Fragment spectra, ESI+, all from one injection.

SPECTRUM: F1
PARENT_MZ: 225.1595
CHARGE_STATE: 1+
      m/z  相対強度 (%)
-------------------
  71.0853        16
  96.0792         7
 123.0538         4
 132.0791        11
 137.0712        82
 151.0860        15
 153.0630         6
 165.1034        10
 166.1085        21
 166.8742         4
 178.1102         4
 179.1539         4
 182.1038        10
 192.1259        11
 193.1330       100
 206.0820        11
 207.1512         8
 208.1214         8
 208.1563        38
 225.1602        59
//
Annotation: Composition C12H21N2O2+; not identified further. Class: Diazines. Estimated probability 1.00. It comes off at 8.2 min.
Fragment ions: 71.0853 = C5H11+; 137.0712 = C7H9N2O+ (loss of C5H12O); 151.0860 = C8H11N2O+ (loss of C4H10O); 182.1038 = C9H14N2O2+•; 192.1259 = C11H16N2O+•; 193.1330 = C11H17N2O+ (loss of CH4O); 208.1563 = C12H20N2O+•; 225.1602 = C12H21N2O2+ (precursor)

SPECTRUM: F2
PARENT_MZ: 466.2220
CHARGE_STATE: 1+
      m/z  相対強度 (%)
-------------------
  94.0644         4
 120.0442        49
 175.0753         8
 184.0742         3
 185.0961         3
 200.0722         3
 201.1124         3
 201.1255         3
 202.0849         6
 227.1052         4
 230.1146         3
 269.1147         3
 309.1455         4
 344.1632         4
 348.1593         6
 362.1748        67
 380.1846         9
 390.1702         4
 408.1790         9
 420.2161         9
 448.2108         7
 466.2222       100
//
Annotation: Composition C27H32NO6+; not identified further. Estimated probability 0.99. It comes off at 8.2 min.
Fragment ions: 94.0644 = C6H8N+; 120.0442 = C7H6NO+; 175.0753 = C11H11O2+; 185.0961 = C13H13O+; 201.1124 = C10H17O4+; 202.0849 = C12H12NO2+; 227.1052 = C15H15O2+; 344.1632 = C23H22NO2+; 348.1593 = C22H22NO3+; 362.1748 = C23H24NO3+; 380.1846 = C23H26NO4+ (loss of C4H6O2); 390.1702 = C24H24NO4+ (loss of C3H8O2); 408.1790 = C24H26NO5+ (loss of C3H6O); 420.2161 = C26H30NO4+ (loss of CH2O2); 448.2108 = C27H30NO5+ (loss of H2O); 466.2222 = C27H32NO6+ (precursor)
Possible structures for C27H33NO7 [M+H-H2O]+ (probability): 13% CC1(C)OC23CCC4(C)C(O)(CCC(CC(=O)c5ccccc5N)C4(C)C(=O)O)C2=CC(=O)C1O3; 87% not listed

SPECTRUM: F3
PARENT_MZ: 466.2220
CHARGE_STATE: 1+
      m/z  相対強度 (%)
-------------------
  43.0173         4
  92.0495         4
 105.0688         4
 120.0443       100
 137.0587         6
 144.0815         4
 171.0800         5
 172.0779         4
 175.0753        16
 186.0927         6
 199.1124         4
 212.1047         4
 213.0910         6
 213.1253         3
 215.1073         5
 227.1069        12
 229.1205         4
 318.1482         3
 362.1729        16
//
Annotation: Composition C27H32NO6+; not identified further. Estimated probability 0.97. It comes off at 8.2 min.
Fragment ions: 43.0173 = C2H3O+; 120.0443 = C7H6NO+; 137.0587 = C8H9O2+; 144.0815 = C10H10N+; 171.0800 = C12H11O+; 175.0753 = C11H11O2+; 199.1124 = C14H15O+; 213.0910 = C14H13O2+; 215.1073 = C14H15O2+; 227.1069 = C15H15O2+; 362.1729 = C23H24NO3+

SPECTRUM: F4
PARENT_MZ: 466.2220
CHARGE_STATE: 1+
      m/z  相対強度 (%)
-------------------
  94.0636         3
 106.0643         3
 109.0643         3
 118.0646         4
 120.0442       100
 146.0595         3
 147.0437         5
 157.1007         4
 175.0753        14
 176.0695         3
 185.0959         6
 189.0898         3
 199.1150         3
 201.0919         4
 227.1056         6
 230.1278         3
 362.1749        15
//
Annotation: Composition C27H32NO6+; not identified further. Estimated probability 0.97. It comes off at 8.2 min.
Fragment ions: 120.0442 = C7H6NO+; 147.0437 = C9H7O2+; 157.1007 = C12H13+; 175.0753 = C11H11O2+; 185.0959 = C13H13O+; 227.1056 = C15H15O2+; 362.1749 = C23H24NO3+

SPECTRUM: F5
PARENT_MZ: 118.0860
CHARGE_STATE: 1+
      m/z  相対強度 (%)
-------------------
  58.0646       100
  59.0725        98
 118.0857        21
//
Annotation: Composition C5H12NO2+; not identified further. Class: Carboxylic acids and derivatives. Estimated probability 1.00. It comes off at 8.2 min.
Fragment ions: 58.0646 = C3H8N+ (loss of C2H4O2); 118.0857 = C5H12NO2+ (precursor)

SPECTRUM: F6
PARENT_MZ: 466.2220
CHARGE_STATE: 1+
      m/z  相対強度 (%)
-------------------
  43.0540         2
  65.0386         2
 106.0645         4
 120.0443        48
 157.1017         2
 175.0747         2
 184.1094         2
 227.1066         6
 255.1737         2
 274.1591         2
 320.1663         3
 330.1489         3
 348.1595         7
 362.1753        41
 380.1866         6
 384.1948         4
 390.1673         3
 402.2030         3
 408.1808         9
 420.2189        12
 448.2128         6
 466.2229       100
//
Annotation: Best ion formula, uncertain: C27H32NO6+. Estimated probability 0.90. It comes off at 8.3 min.
Fragment ions: 43.0540 = C3H7+; 65.0386 = C5H5+; 106.0645 = C7H8N+; 120.0443 = C7H6NO+; 157.1017 = C12H13+; 175.0747 = C11H11O2+; 227.1066 = C15H15O2+; 255.1737 = C18H23O+; 330.1489 = C22H20NO2+; 348.1595 = C22H22NO3+; 362.1753 = C23H24NO3+; 380.1866 = C23H26NO4+ (loss of C4H6O2); 384.1948 = C26H26NO2+ (loss of CH6O4); 390.1673 = C24H24NO4+ (loss of C3H8O2); 408.1808 = C24H26NO5+ (loss of C3H6O); 448.2128 = C27H30NO5+ (loss of H2O); 466.2229 = C27H32NO6+ (precursor)

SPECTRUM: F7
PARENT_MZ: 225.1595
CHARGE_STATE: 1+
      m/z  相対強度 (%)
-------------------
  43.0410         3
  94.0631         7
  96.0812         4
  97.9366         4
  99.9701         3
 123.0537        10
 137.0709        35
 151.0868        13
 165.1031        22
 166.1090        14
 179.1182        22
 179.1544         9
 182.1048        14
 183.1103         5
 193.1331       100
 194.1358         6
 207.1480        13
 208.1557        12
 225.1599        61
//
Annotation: Composition C12H21N2O2+; not identified further. Class: Diazines. Estimated probability 1.00. It comes off at 8.3 min.
Fragment ions: 96.0812 = C6H10N+; 137.0709 = C7H9N2O+ (loss of C5H12O); 151.0868 = C8H11N2O+ (loss of C4H10O); 166.1090 = C9H14N2O+•; 179.1182 = C10H15N2O+ (loss of C2H6O); 179.1544 = C11H19N2+ (loss of CH2O2); 182.1048 = C9H14N2O2+•; 193.1331 = C11H17N2O+ (loss of CH4O); 207.1480 = C12H19N2O+ (loss of H2O); 208.1557 = C12H20N2O+•; 225.1599 = C12H21N2O2+ (precursor)

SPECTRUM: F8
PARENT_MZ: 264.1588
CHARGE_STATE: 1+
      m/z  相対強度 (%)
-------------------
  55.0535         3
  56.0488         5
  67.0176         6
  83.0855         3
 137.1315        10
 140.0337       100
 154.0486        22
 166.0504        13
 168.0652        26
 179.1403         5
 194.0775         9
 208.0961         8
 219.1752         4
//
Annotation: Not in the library, but it fragments like 2-hydroxy-6,6a,8,10-tetramethyl-6,7,8,9,10,10a-hexahydroisochromeno[4,3-c]pyridin-1-one (CC1CC(C)C2c3c(ccn(O)c3=O)OC(C)C2(C)C1) offset by -14.0157 = -CH2. 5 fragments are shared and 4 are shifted. Ion C15H22NO3+, neutral C15H21NO3. The link is tentative. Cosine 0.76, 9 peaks. It comes off at 8.3 min.
Fragment ions: 140.0337 = C6H6NO3+; 154.0486 = C7H8NO3+; 166.0504 = C8H8NO3+ (loss of C7H14); 168.0652 = C8H10NO3+ (loss of C7H12); 208.0961 = C11H14NO3+ (loss of C4H8)

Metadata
Organism or sample type: Aspergillus section Flavi
Mass spectrometer: Agilent Quadrupole Time-of-Flight LC/MS
Study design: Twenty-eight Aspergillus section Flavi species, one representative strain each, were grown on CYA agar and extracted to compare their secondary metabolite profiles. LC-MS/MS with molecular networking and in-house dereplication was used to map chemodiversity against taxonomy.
Preparation in this study: Three-point inoculation on CYA, 7 days at 25 C in the dark; plugs extracted with isopropanol:ethyl acetate (1:3) with 1% formic acid, sonicated, dried, redissolved in methanol; Agilent QTOF LC-MS/MS, positive ESI.
Medium: Czapek yeast agar (CYA)
Extract: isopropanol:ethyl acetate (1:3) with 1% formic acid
Time: 7 days
Material: agar culture plugs
Title: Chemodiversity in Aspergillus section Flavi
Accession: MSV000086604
